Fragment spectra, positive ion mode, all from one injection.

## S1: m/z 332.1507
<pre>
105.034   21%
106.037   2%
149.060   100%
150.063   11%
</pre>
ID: Peaks explained: 149.060 C9H9O2+, 105.034 C7H5O+. Diethylene glycol dibenzoate, O=C(OCCOCCOC(=O)c1ccccc1)c1ccccc1; C18H18O5, [M+NH4]+. No standard was run. Likely class: Benzene and substituted derivatives. Retention 0.6 min.
Structure candidates for C18H18O5 [M+NH4]+, most likely first: Diethylene glycol dibenzoate, O=C(OCCOCCOC(=O)c1ccccc1)c1ccccc1, p=0.97; something else, p=0.03

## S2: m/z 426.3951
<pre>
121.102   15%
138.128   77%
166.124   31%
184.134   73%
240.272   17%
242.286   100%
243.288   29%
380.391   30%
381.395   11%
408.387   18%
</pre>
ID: Assigned ions: 242.286 C16H36N+, 138.128 C9H16N+. C26H52NO3+; most likely C26H51NO3 as [M+H]+. No structure assigned. Retention 8.7 min.
Structure candidates for C26H51NO3 [M+H]+, most likely first: CCCCCCCCCCCCCCCCNC(=O)CCCCCCCCC(=O)O (in silico), p=0.18; something else, p=0.82

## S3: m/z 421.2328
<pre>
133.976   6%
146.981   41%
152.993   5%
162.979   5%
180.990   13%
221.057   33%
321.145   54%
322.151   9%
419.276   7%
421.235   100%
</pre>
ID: C18H39NaO7P+; most likely C18H39O7P as [M+Na]+. No structure assigned. Likely class: Organic phosphoric acids and derivatives. Retention 12.0 min.

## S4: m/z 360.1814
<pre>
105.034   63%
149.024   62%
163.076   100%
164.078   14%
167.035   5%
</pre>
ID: Peaks explained: 167.035 C8H7O4+, 163.076 C10H11O2+, 149.024 C8H5O3+, 105.034 C7H5O+. The ion is C20H26NO5+. Retention 0.6 min.

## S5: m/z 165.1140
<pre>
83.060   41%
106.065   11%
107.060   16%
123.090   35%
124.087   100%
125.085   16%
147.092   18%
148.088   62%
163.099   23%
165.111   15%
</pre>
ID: Fragment formulas: 148.088 C8H10N3+, 124.087 C6H10N3+. Ion formula probably C8H13N4+. Retention 12.2 min.

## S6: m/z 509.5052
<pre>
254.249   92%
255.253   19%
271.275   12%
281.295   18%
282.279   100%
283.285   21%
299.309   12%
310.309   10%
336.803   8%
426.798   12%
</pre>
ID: Peaks explained: 282.279 C18H36NO+, 281.295 C18H37N2+, 254.249 C16H32NO+. C32H65N2O2+; most likely C32H64N2O2 as [M+H]+. No structure assigned. Likely class: Fatty Acyls. Retention 10.1 min.
Structure candidates for C32H64N2O2 [M+H]+, most likely first: N-[2-(tetradecanoylamino)ethyl]hexadecanamide, CCCCCCCCCCCCCCCC(=O)NCCNC(=O)CCCCCCCCCCCCC, p=0.50; something else, p=0.50

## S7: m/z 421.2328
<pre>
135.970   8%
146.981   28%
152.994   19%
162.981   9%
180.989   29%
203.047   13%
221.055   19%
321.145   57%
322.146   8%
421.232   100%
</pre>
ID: Fragment formulas: 321.145 C12H27NaO6P+, 146.981 C2H5NaO4P+. Formula C18H39O7P, ion [M+Na]+. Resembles Tri(butoxyethyl)phosphate (CCCCOCCOP(=O)(OCCOCCCC)OCCOCCCC) but not peak for peak; possibly an isomer. Retention 10.9 min.

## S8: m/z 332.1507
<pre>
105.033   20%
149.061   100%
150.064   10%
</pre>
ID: Assigned ions: 149.061 C9H9O2+, 105.033 C7H5O+. Diethylene glycol dibenzoate, O=C(OCCOCCOC(=O)c1ccccc1)c1ccccc1; C18H18O5, [M+NH4]+. No standard was run. Retention 1.2 min.
Structure candidates for C18H18O5 [M+NH4]+, most likely first: Diethylene glycol dibenzoate, O=C(OCCOCCOC(=O)c1ccccc1)c1ccccc1, p=0.97; something else, p=0.03

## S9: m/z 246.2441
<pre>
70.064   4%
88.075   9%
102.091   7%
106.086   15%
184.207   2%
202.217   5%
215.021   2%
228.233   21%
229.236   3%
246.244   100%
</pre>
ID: Main product ions: 228.233 C14H30NO+, 202.217 C12H28NO+, 184.207 C12H26N+. The ion is C14H32NO2+. Retention 4.6 min.

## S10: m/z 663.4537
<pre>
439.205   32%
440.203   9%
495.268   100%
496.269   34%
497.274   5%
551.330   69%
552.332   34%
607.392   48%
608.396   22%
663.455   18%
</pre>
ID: Assigned ions: 607.392 C38H56O4P+, 551.330 C34H48O4P+, 495.268 C30H40O4P+. [M+H]+ of Tris(2,4-di-tert-butylphenyl)phosphate (C42H63O4P); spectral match. CC(C)(C)c1ccc(OP(=O)(Oc2ccc(C(C)(C)C)cc2C(C)(C)C)Oc2ccc(C(C)(C)C)cc2C(C)(C)C)c(C(C)(C)C)c1. Retention 11.2 min.

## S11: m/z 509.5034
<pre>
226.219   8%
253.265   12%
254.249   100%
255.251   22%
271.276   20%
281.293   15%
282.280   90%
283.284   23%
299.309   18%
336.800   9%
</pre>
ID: Fragment formulas: 282.280 C18H36NO+, 254.249 C16H32NO+. C32H65N2O2+; most likely C32H64N2O2 as [M+H]+. No structure assigned. Retention 10.6 min.
Structure candidates for C32H64N2O2 [M+H]+, most likely first: N-[2-(tetradecanoylamino)ethyl]hexadecanamide, CCCCCCCCCCCCCCCC(=O)NCCNC(=O)CCCCCCCCCCCCC, p=0.50; something else, p=0.50

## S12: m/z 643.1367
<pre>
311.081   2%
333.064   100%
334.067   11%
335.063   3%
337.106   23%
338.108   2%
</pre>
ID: The ion is C24H28N8NaO8S2+. Retention 3.9 min.

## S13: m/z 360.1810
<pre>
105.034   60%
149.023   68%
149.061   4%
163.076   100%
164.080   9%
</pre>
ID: Assigned ions: 163.076 C10H11O2+, 149.061 C9H9O2+, 149.023 C8H5O3+, 105.034 C7H5O+. The ion is C20H26NO5+. Retention 2.2 min.

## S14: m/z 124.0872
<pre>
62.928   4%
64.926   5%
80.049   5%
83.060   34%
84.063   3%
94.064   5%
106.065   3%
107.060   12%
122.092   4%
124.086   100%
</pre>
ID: Fragment formulas: 107.060 C6H7N2+, 83.060 C4H7N2+, 80.049 C5H6N+. The ion is C6H10N3+. Retention 12.2 min.

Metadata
MS platform: maXis
Run type: blank
Method: C18 RP-UPLC maXis Impact positive mode
Keywords: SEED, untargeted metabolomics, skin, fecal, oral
